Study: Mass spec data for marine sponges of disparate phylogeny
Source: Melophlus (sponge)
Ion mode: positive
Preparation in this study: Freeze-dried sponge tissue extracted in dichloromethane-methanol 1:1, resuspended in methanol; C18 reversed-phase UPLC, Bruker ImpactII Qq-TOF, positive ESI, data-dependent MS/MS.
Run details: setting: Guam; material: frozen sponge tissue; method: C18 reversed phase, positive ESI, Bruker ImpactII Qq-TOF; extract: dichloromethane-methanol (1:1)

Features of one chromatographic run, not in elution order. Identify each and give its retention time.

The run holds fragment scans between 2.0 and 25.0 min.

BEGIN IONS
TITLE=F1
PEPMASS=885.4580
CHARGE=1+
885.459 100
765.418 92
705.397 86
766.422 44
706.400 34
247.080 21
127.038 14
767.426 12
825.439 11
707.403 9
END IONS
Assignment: Main product ions: 705.397 C40H58NaO9+, 247.080 C10H15O7+, 127.038 C6H7O3+. Likely formula C46H70O15 ([M+Na]+, ion C46H70NaO15+). Observed at 12.0 min.

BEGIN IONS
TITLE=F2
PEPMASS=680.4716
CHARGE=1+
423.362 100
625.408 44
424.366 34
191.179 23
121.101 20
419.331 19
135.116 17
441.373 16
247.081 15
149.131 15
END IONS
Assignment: Fragment formulas: 441.373 C30H49O2+, 423.362 C30H47O+, 247.081 C10H15O7+, 191.179 C14H23+, 135.116 C10H15+, 121.101 C9H13+. Likely formula C38H62O9 ([M+NH4]+, ion C38H66NO9+). Observed at 11.7 min.

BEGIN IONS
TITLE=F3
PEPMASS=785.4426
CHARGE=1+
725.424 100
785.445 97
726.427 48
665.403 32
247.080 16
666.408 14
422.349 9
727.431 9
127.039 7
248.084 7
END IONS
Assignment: Fragments: 247.080 C10H15O7+, 127.039 C6H7O3+. Likely formula C42H66O12 ([M+Na]+, ion C42H66NaO12+). Likely class: Prenol lipids. Observed at 11.0 min.

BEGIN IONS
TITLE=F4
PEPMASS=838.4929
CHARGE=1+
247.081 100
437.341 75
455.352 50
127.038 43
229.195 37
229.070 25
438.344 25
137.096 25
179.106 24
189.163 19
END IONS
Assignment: Likely formula C44H68O14 ([M+NH4]+, ion C44H72NO14+). Likely class: Prenol lipids. Observed at 11.3 min.

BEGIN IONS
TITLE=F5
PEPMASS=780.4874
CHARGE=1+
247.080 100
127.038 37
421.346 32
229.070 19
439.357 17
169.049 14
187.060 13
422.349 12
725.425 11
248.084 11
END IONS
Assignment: Assigned ions: 421.346 C30H45O+, 247.080 C10H15O7+, 127.038 C6H7O3+. Likely formula C42H66O12 ([M+NH4]+, ion C42H70NO12+). Likely class: Prenol lipids. Observed at 11.1 min.

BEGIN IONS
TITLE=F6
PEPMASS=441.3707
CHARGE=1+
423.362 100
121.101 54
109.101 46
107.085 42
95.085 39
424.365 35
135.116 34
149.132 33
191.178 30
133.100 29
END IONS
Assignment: Peaks explained: 423.362 C30H47O+, 121.101 C9H13+. Likely formula C30H48O2 ([M+H]+, ion C30H49O2+). Likely class: Prenol lipids. Observed at 11.6 min.
Structure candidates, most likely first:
0.14 Soyaspongenol C, CC1(C)C=CC2(C)CCC3(C)C(=CCC4C5(C)CCC(O)C(C)(CO)C5CCC43C)C2C1 as [M+H]+
0.08 soyasapogenol B, CC1(C)CC(O)C2(C)CCC3(C)C(=CCC4C5(C)CCC(O)C(C)(CO)C5CCC43C)C2C1 as [M+H-H2O]+
0.03 CC1C(=O)CCC2C1(C)CCC1C2(C)CCC2(C)C3CC(C)(CO)CCC3(CO)CCC12C as [M+H-H2O]+
0.75 other

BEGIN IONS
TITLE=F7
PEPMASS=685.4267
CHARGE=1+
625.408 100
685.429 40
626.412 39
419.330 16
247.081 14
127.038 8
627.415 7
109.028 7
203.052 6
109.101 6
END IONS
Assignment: Fragment formulas: 419.330 C30H43O+, 247.081 C10H15O7+, 127.038 C6H7O3+, 109.028 C6H5O2+. Likely formula C38H62O9 ([M+Na]+, ion C38H62NaO9+). Observed at 11.7 min.
